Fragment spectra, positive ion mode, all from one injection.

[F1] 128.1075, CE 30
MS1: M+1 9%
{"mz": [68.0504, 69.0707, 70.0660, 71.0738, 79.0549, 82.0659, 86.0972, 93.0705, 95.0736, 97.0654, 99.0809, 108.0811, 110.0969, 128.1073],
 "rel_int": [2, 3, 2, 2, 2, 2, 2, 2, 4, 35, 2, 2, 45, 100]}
C7H14NO+; most likely C7H13NO as [M+H]+. No structure assigned. (p = 0.91). Retention 72 s.
Fragment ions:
68.0504 C4H6N+ (loss of C3H8O)
69.0707 C5H9+ (loss of C2H5NO)
70.0660 C4H8N+ (loss of C3H6O)
79.0549 C6H7+ (loss of CH7NO)
86.0972 C5H12N+ (loss of C2H2O)
97.0654 C6H9O+ (loss of CH5N)
110.0969 C7H12N+ (loss of H2O)
128.1073 precursor
Chance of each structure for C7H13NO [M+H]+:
5-methyliminohexan-2-one, CN=C(C)CCC(C)=O (0.21)
none of these (0.79)

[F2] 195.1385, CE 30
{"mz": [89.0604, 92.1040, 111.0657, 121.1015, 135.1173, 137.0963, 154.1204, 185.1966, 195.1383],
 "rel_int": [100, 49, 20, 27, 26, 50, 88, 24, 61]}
C12H19O2+; most likely C12H18O2 as [M+H]+. No structure assigned. (p = 0.96). Retention 72 s.
Fragment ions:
121.1015 C9H13+ (loss of C3H6O2)
135.1173 C10H15+ (loss of C2H4O2)
137.0963 C9H13O+ (loss of C3H6O)
195.1383 precursor
Chance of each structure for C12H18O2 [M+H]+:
C=C(C)C1CC=C(C)C(OC(C)=O)C1 (0.10)
none of these (0.90)

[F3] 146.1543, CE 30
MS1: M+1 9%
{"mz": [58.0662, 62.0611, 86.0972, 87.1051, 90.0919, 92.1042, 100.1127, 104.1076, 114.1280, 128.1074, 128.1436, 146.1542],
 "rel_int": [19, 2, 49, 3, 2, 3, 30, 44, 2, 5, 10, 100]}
C8H20NO+; most likely C8H19NO as [M+H]+. No structure assigned. Likely class: Organonitrogen compounds. (p = 0.90). Retention 77 s.
Fragment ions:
58.0662 C3H8N+ (loss of C5H12O)
86.0972 C5H12N+ (loss of C3H8O)
90.0919 C4H12NO+ (loss of C4H8)
100.1127 C6H14N+ (loss of C2H6O)
104.1076 C5H14NO+ (loss of C3H6)
114.1280 C7H16N+ (loss of CH4O)
128.1436 C8H18N+ (loss of H2O)
146.1542 precursor
Chance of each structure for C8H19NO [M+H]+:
N-ethyl-N-propylpropan-1-amine oxide, CCC[N+]([O-])(CC)CCC (0.31)
CCCC[N+](C)([O-])CCC (in silico) (0.06)
none of these (0.63)

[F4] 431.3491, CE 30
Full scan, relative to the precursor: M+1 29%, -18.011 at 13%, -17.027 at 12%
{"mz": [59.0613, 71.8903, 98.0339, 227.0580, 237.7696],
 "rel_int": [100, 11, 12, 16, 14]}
Unknown. Retention 78 s.

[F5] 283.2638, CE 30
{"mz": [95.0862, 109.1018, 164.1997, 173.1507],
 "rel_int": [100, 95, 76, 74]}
Ion formula C18H35O2+; adduct and structure open. (p = 0.95). Retention 80 s.
Fragment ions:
95.0862 C7H11+
109.1018 C8H13+
Chance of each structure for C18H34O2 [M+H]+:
5-tetradecyloxolan-2-one, CCCCCCCCCCCCCCC1CCC(=O)O1 (0.26)
octadeca-5,9-diene-1,18-diol, OCCCCC=CCCC=CCCCCCCCCO (0.05)
none of these (0.69)

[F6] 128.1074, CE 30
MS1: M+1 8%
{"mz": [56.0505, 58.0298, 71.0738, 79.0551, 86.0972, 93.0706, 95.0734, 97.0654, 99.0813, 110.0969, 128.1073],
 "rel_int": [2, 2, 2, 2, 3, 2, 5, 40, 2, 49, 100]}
C7H14NO+; most likely C7H13NO as [M+H]+. No structure assigned. (p = 0.91). Retention 81 s.
Fragment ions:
79.0551 C6H7+ (loss of CH7NO)
86.0972 C5H12N+ (loss of C2H2O)
97.0654 C6H9O+ (loss of CH5N)
110.0969 C7H12N+ (loss of H2O)
128.1073 precursor
Chance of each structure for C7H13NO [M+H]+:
5-methyliminohexan-2-one, CN=C(C)CCC(C)=O (0.21)
none of these (0.79)

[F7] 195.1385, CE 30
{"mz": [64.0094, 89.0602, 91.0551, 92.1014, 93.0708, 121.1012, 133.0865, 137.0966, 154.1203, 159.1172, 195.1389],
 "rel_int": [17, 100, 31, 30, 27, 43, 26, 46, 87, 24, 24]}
C12H19O2+; most likely C12H18O2 as [M+H]+. No structure assigned. (p = 0.94). Retention 83 s.
Fragment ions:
91.0551 C7H7+
93.0708 C7H9+
121.1012 C9H13+ (loss of C3H6O2)
137.0966 C9H13O+ (loss of C3H6O)
159.1172 C12H15+ (loss of 2 H2O)
195.1389 precursor
Chance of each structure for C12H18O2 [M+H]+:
C=C(C)C1CC=C(C)C(OC(C)=O)C1 (0.10)
none of these (0.90)

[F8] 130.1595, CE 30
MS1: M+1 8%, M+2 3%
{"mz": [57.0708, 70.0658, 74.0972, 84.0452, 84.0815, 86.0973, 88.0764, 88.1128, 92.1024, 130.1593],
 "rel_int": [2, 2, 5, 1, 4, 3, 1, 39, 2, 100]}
Ion formula C8H20N+; adduct and structure open. Likely class: Organonitrogen compounds. (p = 1.00). Retention 84 s.
Fragment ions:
74.0972 C4H12N+ (loss of C4H8)
86.0973 C5H12N+ (loss of C3H8)
88.1128 C5H14N+ (loss of C3H6)
130.1593 precursor

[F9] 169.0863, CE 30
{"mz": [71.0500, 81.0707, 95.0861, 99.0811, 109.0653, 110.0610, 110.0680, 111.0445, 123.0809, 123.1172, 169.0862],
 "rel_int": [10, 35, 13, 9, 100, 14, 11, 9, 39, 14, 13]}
C9H13O3+; most likely C9H12O3 as [M+H]+. No structure assigned. (p = 0.92). Retention 86 s.
Fragment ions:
71.0500 C4H7O+ (loss of C5H6O2)
81.0707 C6H9+ (loss of C3H4O3)
95.0861 C7H11+ (loss of C2H2O3)
99.0811 C6H11O+ (loss of C3H2O2)
109.0653 C7H9O+ (loss of C2H4O2)
111.0445 C6H7O2+ (loss of C3H6O)
123.0809 C8H11O+ (loss of CH2O2)
169.0862 precursor
Chance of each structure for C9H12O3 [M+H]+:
3-methyl-2-(3-oxobutyl)-2H-furan-5-one, CC(=O)CCC1OC(=O)C=C1C (0.40)
3,5-dimethyl-5-(2-oxopropyl)furan-2-one, CC(=O)CC1(C)C=C(C)C(=O)O1 (0.10)
CC(=O)CCC1=C(C)COC1=O (in silico) (0.05)
none of these (0.45)

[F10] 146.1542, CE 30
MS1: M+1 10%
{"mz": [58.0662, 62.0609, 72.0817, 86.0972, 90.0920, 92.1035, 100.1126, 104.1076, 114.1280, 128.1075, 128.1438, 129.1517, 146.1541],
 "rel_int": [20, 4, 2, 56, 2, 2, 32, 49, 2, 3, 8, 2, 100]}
C8H20NO+; most likely C8H19NO as [M+H]+. No structure assigned. (p = 0.90). Retention 86 s.
Fragment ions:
58.0662 C3H8N+ (loss of C5H12O)
62.0609 C2H8NO+ (loss of C6H12)
86.0972 C5H12N+ (loss of C3H8O)
90.0920 C4H12NO+ (loss of C4H8)
100.1126 C6H14N+ (loss of C2H6O)
104.1076 C5H14NO+ (loss of C3H6)
128.1438 C8H18N+ (loss of H2O)
146.1541 precursor
Chance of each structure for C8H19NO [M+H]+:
N-ethyl-N-propylpropan-1-amine oxide, CCC[N+]([O-])(CC)CCC (0.31)
CCCC[N+](C)([O-])CCC (in silico) (0.06)
none of these (0.63)

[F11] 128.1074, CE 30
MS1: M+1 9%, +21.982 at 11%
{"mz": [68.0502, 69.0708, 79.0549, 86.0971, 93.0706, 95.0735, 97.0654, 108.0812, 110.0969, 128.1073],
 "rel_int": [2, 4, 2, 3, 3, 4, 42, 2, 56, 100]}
C7H14NO+; most likely C7H13NO as [M+H]+. No structure assigned. (p = 0.91). Retention 91 s.
Fragment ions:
68.0502 C4H6N+ (loss of C3H8O)
69.0708 C5H9+ (loss of C2H5NO)
86.0971 C5H12N+ (loss of C2H2O)
93.0706 C7H9+ (loss of H2O + NH3)
97.0654 C6H9O+ (loss of CH5N)
110.0969 C7H12N+ (loss of H2O)
128.1073 precursor
Chance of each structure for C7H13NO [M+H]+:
5-methyliminohexan-2-one, CN=C(C)CCC(C)=O (0.21)
none of these (0.79)

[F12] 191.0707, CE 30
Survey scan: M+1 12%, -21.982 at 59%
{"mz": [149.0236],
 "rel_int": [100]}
Best ion formula, uncertain: C11H11O3+. (p = 0.81). Retention 91 s.
Fragment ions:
149.0236 C8H5O3+ (loss of C3H6)

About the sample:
Species: Homo sapiens
Acquired on: Thermo Q Exactive Orbitrap
This injection: material: melanoma cells; method: positive ion mode, C18 reversed phase; extract: methanol; strain: A375; chromatography: Reversed phase; Phenomenex Kinetex C18 (30 x 2.1mm,1.7 um)
Title: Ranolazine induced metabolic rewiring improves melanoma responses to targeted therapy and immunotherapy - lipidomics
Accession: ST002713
